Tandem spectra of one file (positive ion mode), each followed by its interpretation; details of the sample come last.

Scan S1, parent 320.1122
[124.039,1000] C6H6NO2+ loss of C10H12O4
[320.112,902] precursor
[119.049,569] C8H7O+
[95.049,548] C6H7O+
[151.073,306]
[99.044,219] C5H7O2+
[101.060,186] C5H9O2+
[183.099,177]
[107.049,171] C7H7O+
[137.059,159] C8H9O2+ loss of C8H9NO4
[83.049,133] C5H7O+
[139.073,127]
[79.054,108] C6H7+
[91.054,79] C7H7+
Best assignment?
Ion formula C16H18NO6+; adduct and structure open. (p = 0.98). RT 39 s.

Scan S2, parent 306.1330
[85.065,1000] C5H9O+
[306.133,338] precursor
[124.039,156] C6H6NO2+ loss of C10H14O3
[67.054,70] C5H7+
[83.085,44] C6H11+
[55.054,35]
[86.068,34]
[95.049,32]
[97.028,31]
[57.070,30]
Identity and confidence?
Ion formula probably C16H20NO5+. This ion alone may not settle the call. (p = 0.82). RT 40 s.

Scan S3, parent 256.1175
[256.117,1000] precursor
[100.076,717] C5H10NO+ loss of C7H8O4
[179.070,222] C10H11O3+ loss of C2H7NO2
[151.075,153] C9H11O2+ loss of C3H7NO3
[211.107,117]
[239.106,106]
[74.060,104] C3H8NO+ loss of C9H10O4
[180.064,97] C9H10NO3+ loss of C3H8O2
[196.097,81] C10H14NO3+ loss of C2H4O2
[114.091,71] C6H12NO+ loss of C6H6O4
[112.039,69] C5H6NO2+ loss of C7H12O3
[178.086,66] C10H12NO2+ loss of C2H6O3
[60.045,66] C2H6NO+ loss of C10H12O4
[238.107,63] C12H16NO4+ loss of H2O
Identity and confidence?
Ion formula C12H18NO5+; adduct and structure open. (p = 0.99). RT 41 s.
Structure candidates for C12H17NO5 [M+H]+, most likely first: Rubrobramide, CC(C)CC12NC(=O)C3(O)C(=O)CC(C)(OC13)O2, p=0.10; CCC(C)C12NC(=O)C3(O)C(=O)CC(C)(OC31)O2, p=0.03; other, p=0.87

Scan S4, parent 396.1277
[396.128,1000] precursor
[99.044,279] C5H7O2+
[124.039,277] C6H6NO2+
[151.075,175] C9H11O2+
[109.065,155] C7H9O+
[95.049,153] C6H7O+
[139.039,114] C7H7O3+
[81.033,104] C5H5O+
[133.065,88] C9H9O+
[121.028,85] C7H5O2+
[121.065,85] C8H9O+
[149.060,80] C9H9O2+
[81.070,73] C6H9+
[220.049,72]
Best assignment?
Ion formula probably C18H22NO9+. (p = 0.79). RT 42 s.

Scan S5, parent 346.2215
[346.222,1000] precursor
[102.091,569] C5H12NO+
[246.133,421] C11H20NO5+ loss of C6H12O
[123.117,121] C9H15+
[206.102,102] C8H16NO5+ loss of C9H16O
[109.101,94] C8H13+
[95.049,79] C6H7O+
[329.210,62]
[123.044,59] C7H7O2+
[189.076,59] C8H13O5+ loss of C9H19NO
[145.049,59] C6H9O4+
[81.070,57] C6H9+
[189.164,48] C14H21+ loss of C3H11NO6
[99.044,45] C5H7O2+
Best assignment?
C17H32NO6+; most likely C17H31NO6 as [M+H]+. No structure assigned. (p = 0.97). RT 43 s.
Structure candidates for C17H31NO6 [M+H]+, most likely first: CC1(C)CC(O)CC(C)(C)N1CCOC(=O)CCC(=O)OCCO (in silico), p=0.16; COC(=O)CC(OCCN1C(C)(C)CC(O)CC1(C)C)C(=O)OC, p=0.03; other, p=0.81

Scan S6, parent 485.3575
[485.358,1000] precursor
[184.169,831] C11H22NO+
[102.091,664] C5H12NO+
[385.268,114] C20H37N2O5+ loss of C6H12O
[302.195,77] C15H28NO5+ loss of C11H21NO
[202.107,62] C9H16NO4+
[84.081,58] C5H10N+
[128.107,52] C7H14NO+
[185.173,50]
[123.117,40] C9H15+
[345.239,30]
Best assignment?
C26H49N2O6+; most likely C26H48N2O6 as [M+H]+. No structure assigned. Class: Piperidines. (p = 0.98). RT 44 s.
Structure candidates for C26H48N2O6 [M+H]+, most likely first: CC1(C)CC(OC(=O)CCC(=O)OC2CC(C)(C)N(CCO)C(C)(C)C2)CC(C)(C)N1CCO, p=0.49; CCON1C(C)(C)CC(OC(=O)CCC(=O)OC2CC(C)(C)N(OCC)C(C)(C)C2)CC1(C)C, p=0.05; other, p=0.46

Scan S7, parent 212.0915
[57.070,1000] C4H9+ loss of C6H5NO4
[170.081,163] C8H12NO3+ loss of C2H2O
[85.065,148] C5H9O+ loss of C5H5NO3
[121.028,146] C7H5O2+ loss of C3H9NO2
[212.091,144] precursor
[128.034,127] C5H6NO3+ loss of C5H8O
[151.073,105]
[139.039,97] C7H7O3+ loss of C3H7NO
[194.081,87] C10H12NO3+ loss of H2O
[81.070,83] C6H9+ loss of C4H5NO4
[177.054,76] C10H9O3+ loss of H2O + NH3
[99.044,75] C5H7O2+ loss of C5H7NO2
[70.065,74] C4H8N+ loss of C6H6O4
[95.049,71] C6H7O+ loss of C4H7NO3
Best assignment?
Ion formula C10H14NO4+; adduct and structure open. (p = 0.99). RT 45 s.

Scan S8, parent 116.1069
[116.107,1000] precursor
[57.070,291] C4H9+ loss of C2H5NO
[70.065,134] C4H8N+ loss of C2H6O
[69.070,68] C5H9+ loss of CH5NO
[98.096,63] C6H12N+ loss of H2O
[84.044,62]
[57.034,58] C3H5O+ loss of C3H9N
[71.049,35] C4H7O+ loss of C2H7N
[56.050,35] C3H6N+ loss of C3H8O
[99.044,25]
[87.068,23]
[97.065,20]
[88.076,19] C4H10NO+ loss of C2H4
[98.060,19]
Which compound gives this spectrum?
Ion formula C6H14NO+; adduct and structure open. (p = 1.00). RT 45 s.

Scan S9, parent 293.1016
[257.080,1000] C15H13O4+ loss of 2 H2O
[275.091,329] C15H15O5+ loss of H2O
[229.086,214] C14H13O3+ loss of CH2O2 + H2O
[258.084,81]
[293.104,68] precursor
[201.091,65] C13H13O2+ loss of C2H4O4
[239.070,58] C15H11O3+ loss of 3 H2O
[213.091,51] C14H13O2+ loss of CH4O4
[270.042,42]
[231.101,42] C14H15O3+ loss of CH2O3
[288.052,40]
[139.039,37]
[211.076,33] C14H11O2+ loss of CH6O4
[276.094,33]
Identity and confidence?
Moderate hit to Altenuene, COc1cc(O)c2c(c1)C1=CC(O)C(O)CC1(C)OC2=O; C15H16O6 as [M+H]+. The formula is firmer than the structure. Class: Organoheterocyclic compounds / Benzopyrans. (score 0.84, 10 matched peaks). RT 47 s.

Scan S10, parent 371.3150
[147.065,1000] C6H11O4+
[129.054,772] C6H9O3+
[101.060,441] C5H9O2+
[111.044,418] C6H7O2+
[71.085,218] C5H11+
[57.070,176] C4H9+
[97.101,175]
[328.116,149]
[55.054,93] C4H7+
[135.021,83]
[83.049,53]
[335.197,51]
[124.039,48]
[141.066,46]
Annotation?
Formula C22H42O4, ion [M+H]+. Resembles Di(2-ethylhexyl) adipate (CCCCC(CC)COC(=O)CCCCC(=O)OCC(CC)CCCC) but not peak for peak; possibly an isomer. (Fatty Acyls). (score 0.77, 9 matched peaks). RT 47 s.

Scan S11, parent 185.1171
[121.101,1000]
[81.070,978] C6H9+ loss of C4H8O3
[185.117,905] precursor
[167.106,665] C10H15O2+ loss of H2O
[123.117,331] C9H15+ loss of CH2O3
[67.054,272] C5H7+ loss of C5H10O3
[125.060,209] C7H9O2+ loss of C3H8O
[149.096,207] C10H13O+ loss of 2 H2O
[93.070,198] C7H9+ loss of C3H8O3
[57.070,194] C4H9+ loss of C6H8O3
[102.091,181]
[79.054,169] C6H7+ loss of C4H10O3
[139.075,153] C8H11O2+ loss of C2H6O
[102.055,151]
Annotation?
The ion is best explained as C10H17O3+. RT 48 s.

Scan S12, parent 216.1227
[121.065,1000] C8H9O+ loss of C2H9NO3
[181.086,733] C10H13O3+ loss of H2O + NH3
[81.033,560] C5H5O+ loss of C5H13NO3
[93.070,558] C7H9+ loss of C3H9NO4
[97.065,489] C6H9O+ loss of C4H9NO3
[163.075,465] C10H11O2+ loss of 2 H2O + NH3
[135.080,424] C9H11O+ loss of CH7NO3
[139.075,407] C8H11O2+ loss of C2H7NO2
[113.060,371] C6H9O2+ loss of C4H9NO2
[95.049,361] C6H7O+ loss of C4H11NO3
[85.028,318] C4H5O2+ loss of C6H13NO2
[101.060,308] C5H9O2+ loss of C5H9NO2
[141.054,299] C7H9O3+ loss of C3H9NO
[99.044,238] C5H7O2+ loss of C5H11NO2
Annotation?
Ion formula C10H18NO4+; adduct and structure open. (p = 1.00). RT 50 s.

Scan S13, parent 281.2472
[97.101,1000] C7H13+ loss of C11H20O2
[69.070,967] C5H9+
[83.085,933] C6H11+ loss of C12H22O2
[95.085,718] C7H11+ loss of C11H22O2
[81.070,693] C6H9+
[245.226,683] C18H29+ loss of 2 H2O
[263.236,534] C18H31O+ loss of H2O
[109.101,516] C8H13+ loss of C10H20O2
[111.117,471] C8H15+ loss of C10H18O2
[57.070,396] C4H9+
[147.117,360] C11H15+ loss of C7H18O2
[133.101,355] C10H13+ loss of C8H20O2
[55.054,333] C4H7+
[121.101,318]
Annotation?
Ion formula C18H33O2+; adduct and structure open. Class: Fatty Acyls. (p = 1.00). RT 52 s.

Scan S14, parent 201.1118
[165.091,1000] C10H13O2+ loss of 2 H2O
[183.102,564] C10H15O3+ loss of H2O
[201.111,440] precursor
[147.080,317] C10H11O+ loss of 3 H2O
[137.096,305] C9H13O+ loss of CH2O2 + H2O
[119.085,248] C9H11+ loss of CH6O4
[93.070,231] C7H9+ loss of C3H8O4
[79.055,182]
[109.101,174] C8H13+ loss of C2H4O4
[123.080,135] C8H11O+ loss of C2H6O3
[154.086,127]
[121.101,126]
[131.974,125]
[81.071,122]
What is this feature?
Ion formula C10H17O4+; adduct and structure open. (p = 1.00). RT 55 s.

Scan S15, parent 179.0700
[135.044,1000] C8H7O2+ loss of C2H4O
[179.070,725] precursor
[161.059,466] C10H9O2+ loss of H2O
[107.049,393] C7H7O+ loss of C3H4O2
[95.049,259] C6H7O+ loss of C4H4O2
[133.065,249] C9H9O+ loss of CH2O2
[151.075,190] C9H11O2+ loss of CO
[105.070,183] C8H9+ loss of C2H2O3
[137.059,144] C8H9O2+ loss of C2H2O
[119.049,102] C8H7O+ loss of C2H4O2
[137.023,99] C7H5O3+ loss of C3H6
[123.007,96]
[121.028,89] C7H5O2+ loss of C3H6O
[109.065,86] C7H9O+ loss of C3H2O2
Which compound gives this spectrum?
Ion formula C10H11O3+; adduct and structure open. (p = 1.00). RT 56 s.

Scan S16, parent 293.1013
[257.081,1000] C15H13O4+ loss of 2 H2O
[275.091,346] C15H15O5+ loss of H2O
[229.086,224] C14H13O3+ loss of CH2O2 + H2O
[293.104,92] precursor
[258.084,77]
[201.091,60]
[239.070,52] C15H11O3+ loss of 3 H2O
[288.052,51]
[231.101,50] C14H15O3+ loss of CH2O3
[213.091,46] C14H13O2+ loss of CH4O4
[270.042,39]
[211.075,36]
[196.992,34]
What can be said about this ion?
Formula C15H16O6, ion [M+H]+. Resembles Altenuene (COc1cc(O)c2c(c1)C1=CC(O)C(O)CC1(C)OC2=O) but not peak for peak; possibly an isomer. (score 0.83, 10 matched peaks). RT 58 s.

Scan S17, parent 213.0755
[99.044,1000] C5H7O2+ loss of C5H6O3
[121.028,613] C7H5O2+ loss of C3H8O3
[139.039,598] C7H7O3+ loss of C3H6O2
[99.008,557] C4H3O3+ loss of C6H10O2
[213.075,472] precursor
[121.065,468] C8H9O+ loss of C2H4O4
[115.039,344] C5H7O3+ loss of C5H6O2
[57.034,344] C3H5O+ loss of C7H8O4
[57.070,307] C4H9+ loss of C6H4O5
[149.059,302] C9H9O2+ loss of CH2O2 + H2O
[195.065,291] C10H11O4+ loss of H2O
[177.054,284] C10H9O3+ loss of 2 H2O
[172.097,278]
[95.049,258] C6H7O+ loss of C4H6O4
Best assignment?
Ion formula C10H13O5+; adduct and structure open. (p = 1.00). RT 60 s.

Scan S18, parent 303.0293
[273.019,1000] C11H11Cl2N2O2+ loss of CH2O
[85.065,866] C5H9O+
[285.019,542] C12H11Cl2N2O2+ loss of H2O
[113.060,284] C6H9O2+ loss of C6H4Cl2N2O
[158.060,259] C10H8NO+ loss of C2H5Cl2NO2
[163.086,236] C9H11N2O+ loss of C3H2Cl2O2
[146.060,208] C9H8NO+ loss of C3H5Cl2NO2
[118.065,204] C8H8N+ loss of C4H5Cl2NO3
[219.032,199] C11H8ClN2O+ loss of CH5ClO2
[255.008,186] C11H9Cl2N2O+ loss of CH4O2
[130.065,177] C9H8N+ loss of C3H5Cl2NO3
[176.070,158] C10H10NO2+ loss of C2H3Cl2NO
[206.036,151] C11H9ClNO+ loss of CH4ClNO2
[175.086,133] C10H11N2O+ loss of C2H2Cl2O2
Best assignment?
C12H13Cl2N2O3+; most likely C12H12Cl2N2O3 as [M+H]+. No structure assigned. (p = 0.90). RT 60 s.

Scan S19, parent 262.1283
[153.054,1000] C8H9O3+ loss of C3H11NO3
[121.028,545] C7H5O2+ loss of C4H15NO4
[139.039,208] C7H7O3+ loss of C4H13NO3
[97.028,188] C5H5O2+ loss of C6H15NO4
[177.054,164] C10H9O3+ loss of CH11NO3
[99.044,131] C5H7O2+ loss of C6H13NO4
[95.049,117] C6H7O+ loss of C5H13NO5
[135.044,98] C8H7O2+ loss of C3H13NO4
[125.060,67] C7H9O2+ loss of C4H11NO4
[109.028,63] C6H5O2+ loss of C5H15NO4
[97.065,60] C6H9O+ loss of C5H11NO5
[149.060,56] C9H9O2+ loss of C2H11NO4
[107.049,55] C7H7O+ loss of C4H13NO5
[151.039,51] C8H7O3+ loss of C3H13NO3
Identity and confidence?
C11H20NO6+; most likely C11H16O6 as [M+NH4]+. No structure assigned. (p = 0.95). RT 60 s.

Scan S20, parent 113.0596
[113.060,1000] precursor
[71.049,425] C4H7O+ loss of C2H2O
[69.033,405] C4H5O+ loss of C2H4O
[67.054,275] C5H7+ loss of CH2O2
[95.049,177] C6H7O+ loss of H2O
[95.013,137]
[72.937,113]
[90.948,80]
[72.081,76]
[96.081,71]
[85.065,69] C5H9O+ loss of CO
[68.049,61]
[69.070,53] C5H9+ loss of CO2
[79.054,52]
What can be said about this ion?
Ion formula C6H9O2+; adduct and structure open. (p = 1.00). RT 60 s.
Structure candidates for C6H10O3 [M+H-H2O]+, most likely first: (Hydroxyethyl)methacrylate, C=C(C)C(=O)OCCO, p=0.14; other, p=0.86

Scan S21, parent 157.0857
[139.075,1000] C8H11O2+ loss of H2O
[111.080,692] C7H11O+ loss of CH2O2
[101.023,447] C4H5O3+ loss of C4H8
[95.049,221] C6H7O+ loss of C2H6O2
[97.065,219] C6H9O+ loss of C2H4O2
[157.086,196] precursor
[93.070,186] C7H9+ loss of CH2O2 + H2O
[121.065,142] C8H9O+ loss of 2 H2O
[83.085,136] C6H11+ loss of C2H2O3
[79.054,124] C6H7+ loss of C2H6O3
[55.018,91] C3H3O+ loss of C5H10O2
[111.044,87] C6H7O2+ loss of C2H6O
[96.052,79]
[55.054,65] C4H7+ loss of C4H6O3
What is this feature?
C8H13O3+; most likely C8H12O3 as [M+H]+. No structure assigned. (p = 0.87). RT 61 s.

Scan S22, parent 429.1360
[429.136,1000] precursor
[203.052,525] C6H12NaO6+
[249.073,359] C11H14NaO5+ loss of C6H12O6
[214.107,68]
[412.284,39]
[397.109,37] C16H22NaO10+ loss of CH4O
[217.047,35] C10H10NaO4+
[271.048,31]
[121.028,29] C7H5O2+
[250.076,23]
[269.189,20]
[246.013,19]
[394.273,19]
[204.056,19]
Annotation?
C17H26NaO11+; most likely C17H26O11 as [M+Na]+. No structure assigned. (p = 0.99). RT 63 s.

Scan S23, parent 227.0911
[153.054,1000] C8H9O3+ loss of C3H6O2
[177.054,465] C10H9O3+ loss of CH6O2
[121.028,400] C7H5O2+ loss of C4H10O3
[109.028,294] C6H5O2+ loss of C5H10O3
[125.060,258] C7H9O2+ loss of C4H6O3
[151.039,224] C8H7O3+ loss of C3H8O2
[97.028,218] C5H5O2+ loss of C6H10O3
[163.073,201]
[149.059,192] C9H9O2+ loss of C2H6O3
[95.049,183] C6H7O+ loss of C5H8O4
[97.065,161] C6H9O+ loss of C5H6O4
[135.044,154] C8H7O2+ loss of C3H8O3
[121.065,142] C8H9O+ loss of C3H6O4
[123.044,139] C7H7O2+ loss of C4H8O3
Which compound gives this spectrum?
C11H15O5+; most likely C11H14O5 as [M+H]+. No structure assigned. (p = 0.76). RT 63 s.
Structure candidates for C11H14O5 [M+H]+, most likely first: Sarracenin, COC(=O)C1=COC2OC3CC1C2C(C)O3, p=0.18; COC(=O)C1=COC2OC3OC(C)CC2C13, p=0.06; (2'-oxodelitpyrone A, CCC(=O)C(O)c1c(OC)cc(=O)oc1C, p=0.03; other, p=0.73

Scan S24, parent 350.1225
[350.123,1000] precursor
[124.039,219] C6H6NO2+
[196.060,101] C9H10NO4+ loss of C8H10O3
[95.049,86] C6H7O+
[55.018,70] C3H3O+
[99.044,48] C5H7O2+
[113.060,43] C6H9O2+
[85.065,39] C5H9O+
[67.054,33] C5H7+
[71.049,32] C4H7O+
[303.085,31] C16H15O6+ loss of CH5NO
[123.044,31] C7H7O2+
[81.033,28] C5H5O+
[125.060,28] C7H9O2+
Annotation?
Ion formula probably C17H20NO7+. (p = 0.63). RT 66 s.

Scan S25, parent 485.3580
[485.358,1000] precursor
[102.091,918] C5H12NO+
[184.169,406] C11H22NO+
[302.195,111] C15H28NO5+ loss of C11H21NO
[385.269,88] C20H37N2O5+ loss of C6H12O
[202.107,73] C9H16NO4+
[128.107,73] C7H14NO+
[123.117,68] C9H15+
[84.081,60] C5H10N+
[241.105,45]
[185.173,31]
[454.172,31]
[334.077,30]
[162.076,28]
Identity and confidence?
C26H49N2O6+; most likely C26H48N2O6 as [M+H]+. No structure assigned. Class: Piperidines. (p = 0.97). RT 67 s.
Structure candidates for C26H48N2O6 [M+H]+, most likely first: CC1(C)CC(OC(=O)CCC(=O)OC2CC(C)(C)N(CCO)C(C)(C)C2)CC(C)(C)N1CCO, p=0.49; CCON1C(C)(C)CC(OC(=O)CCC(=O)OC2CC(C)(C)N(OCC)C(C)(C)C2)CC1(C)C, p=0.05; other, p=0.46

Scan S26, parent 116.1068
[116.107,1000] precursor
[57.070,302] C4H9+ loss of C2H5NO
[69.070,135] C5H9+ loss of CH5NO
[70.065,74] C4H8N+ loss of C2H6O
[57.034,67] C3H5O+ loss of C3H9N
[71.049,64] C4H7O+ loss of C2H7N
[98.096,63] C6H12N+ loss of H2O
[70.073,27]
[73.065,22] C4H9O+ loss of C2H5N
[97.065,21]
[87.068,19]
[84.044,19]
[56.050,18] C3H6N+ loss of C3H8O
[73.028,17]
Annotation?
Ion formula C6H14NO+; adduct and structure open. (p = 1.00). RT 67 s.

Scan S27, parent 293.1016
[257.080,1000] C15H13O4+ loss of 2 H2O
[275.091,341] C15H15O5+ loss of H2O
[229.086,221] C14H13O3+ loss of CH2O2 + H2O
[258.084,82]
[293.102,68] precursor
[201.091,66] C13H13O2+ loss of C2H4O4
[239.070,65] C15H11O3+ loss of 3 H2O
[213.091,51] C14H13O2+ loss of CH4O4
[231.101,51] C14H15O3+ loss of CH2O3
[288.053,50]
[136.062,35]
[270.042,32]
[276.094,32]
Identity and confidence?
C15H16O6, [M+H]+: Altenuene or an isomer (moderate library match). COc1cc(O)c2c(c1)C1=CC(O)C(O)CC1(C)OC2=O. RT 69 s.

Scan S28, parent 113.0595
[113.060,1000] precursor
[71.049,448] C4H7O+ loss of C2H2O
[69.033,433] C4H5O+ loss of C2H4O
[67.054,288] C5H7+ loss of CH2O2
[95.049,166] C6H7O+ loss of H2O
[72.937,135]
[95.013,107]
[90.948,80]
[96.081,70]
[85.065,63] C5H9O+ loss of CO
[68.049,57]
[70.029,48]
[79.054,46]
[69.070,43] C5H9+ loss of CO2
What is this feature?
Ion formula C6H9O2+; adduct and structure open. (p = 1.00). RT 71 s.
Structure candidates for C6H10O3 [M+H-H2O]+, most likely first: (Hydroxyethyl)methacrylate, C=C(C)C(=O)OCCO, p=0.14; other, p=0.86

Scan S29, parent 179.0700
[95.049,1000] C6H7O+ loss of C4H4O2
[151.075,705] C9H11O2+ loss of CO
[179.070,602] precursor
[137.059,483] C8H9O2+ loss of C2H2O
[109.065,372] C7H9O+ loss of C3H2O2
[133.065,360] C9H9O+ loss of CH2O2
[135.044,214] C8H7O2+ loss of C2H4O
[123.080,194] C8H11O+ loss of C2O2
[55.018,186] C3H3O+ loss of C7H8O2
[161.059,180] C10H9O2+ loss of H2O
[105.070,139] C8H9+ loss of C2H2O3
[107.049,102] C7H7O+ loss of C3H4O2
[119.049,90] C8H7O+ loss of C2H4O2
[123.007,64]
What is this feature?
Ion formula C10H11O3+; adduct and structure open. (p = 1.00). RT 72 s.

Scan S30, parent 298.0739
[252.068,1000] C12H14NO3S+ loss of CH2O2
[298.074,462] precursor
[206.063,382] C11H12NOS+ loss of C2H4O4
[253.072,75]
[81.070,73] C6H9+
[271.048,71]
[279.232,69]
[173.083,65]
[130.065,61] C9H8N+ loss of C4H8O5S
[95.085,59] C7H11+
[210.058,56] C10H12NO2S+ loss of C3H4O3
[253.038,55]
[71.085,53] C5H11+
[234.058,53] C12H12NO2S+ loss of CH2O2 + H2O
Best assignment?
C13H16NO5S+; most likely C13H15NO5S as [M+H]+. No structure assigned. (p = 0.90). RT 72 s.

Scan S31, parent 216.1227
[115.075,1000] C6H11O2+ loss of C4H7NO2
[181.086,416] C10H13O3+ loss of H2O + NH3
[151.075,300] C9H11O2+ loss of CH7NO2
[179.070,291]
[125.023,283]
[199.096,238] C10H15O4+ loss of NH3
[97.065,216] C6H9O+ loss of C4H9NO3
[137.059,207] C8H9O2+ loss of C2H9NO2
[95.049,204] C6H7O+ loss of C4H11NO3
[197.079,196]
[81.033,167] C5H5O+ loss of C5H13NO3
[99.044,161] C5H7O2+ loss of C5H11NO2
[216.123,146] precursor
[85.065,144] C5H9O+ loss of C5H9NO3
Annotation?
Ion formula C10H18NO4+; adduct and structure open. (p = 1.00). RT 73 s.

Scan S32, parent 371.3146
[147.065,1000] C6H11O4+
[129.054,769] C6H9O3+
[101.060,463] C5H9O2+
[111.044,435] C6H7O2+
[71.086,236] C5H11+
[57.070,188] C4H9+
[97.101,134]
[55.054,79] C4H7+
[123.080,56]
[83.049,53]
[296.088,51]
[141.066,46]
[165.127,37]
[69.070,35] C5H9+
Which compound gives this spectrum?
Tentative: Di(2-ethylhexyl) adipate (C22H42O4, [M+H]+), CCCCC(CC)COC(=O)CCCCC(=O)OCC(CC)CCCC, or a close isomer. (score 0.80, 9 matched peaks). RT 76 s.

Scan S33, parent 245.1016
[153.054,1000] C8H9O3+ loss of C3H8O3
[165.088,450]
[195.099,255]
[121.028,240] C7H5O2+ loss of C4H12O4
[151.072,223]
[177.054,161] C10H9O3+ loss of CH8O3
[125.060,132] C7H9O2+ loss of C4H8O4
[151.039,123] C8H7O3+ loss of C3H10O3
[227.125,95]
[109.028,94] C6H5O2+ loss of C5H12O4
[97.028,90] C5H5O2+ loss of C6H12O4
[95.049,88] C6H7O+ loss of C5H10O5
[195.065,84] C10H11O4+ loss of CH6O2
[123.044,77] C7H7O2+ loss of C4H10O4
Best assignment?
C11H17O6+; most likely C11H16O6 as [M+H]+. No structure assigned. (p = 0.97). RT 76 s.

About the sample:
Species: Alternaria
Instrument: Q Exactive
Study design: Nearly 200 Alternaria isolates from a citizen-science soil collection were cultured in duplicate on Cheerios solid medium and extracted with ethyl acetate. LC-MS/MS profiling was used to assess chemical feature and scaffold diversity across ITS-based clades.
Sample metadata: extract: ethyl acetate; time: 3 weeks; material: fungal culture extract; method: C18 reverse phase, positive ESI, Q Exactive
Title: Chemical and Genetic Fungal Diversity
Keywords: LCMS, ALTERNARIA
